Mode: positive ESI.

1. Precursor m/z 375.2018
83.049|4% "C5H7O+"
87.044|13% "C4H7O2+"
99.044|10% "C5H7O2+"
101.060|4% "C5H9O2+"
111.044|16% "C6H7O2+"
113.060|12% "C6H9O2+"
141.091|100% "C8H13O2+"
155.070|23% "C8H11O3+"
173.081|23% "C8H13O4+"
217.107|33% "C10H17O5+"
313.164|7% "C16H25O6+ (loss of C2H6O2)"
ID: Composition C18H31O8+; not identified further. This ion alone may not settle the call. (p = 0.96). RT 8.4 min.

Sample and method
Source given for the study: environmental samples
MS platform: Q Exactive
Study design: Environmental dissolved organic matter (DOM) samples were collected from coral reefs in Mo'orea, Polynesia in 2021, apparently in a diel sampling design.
Setting: coral reef
Material: reef water dissolved organic matter
Study: Moorea2021 Diel PearlJam Recharge
MassIVE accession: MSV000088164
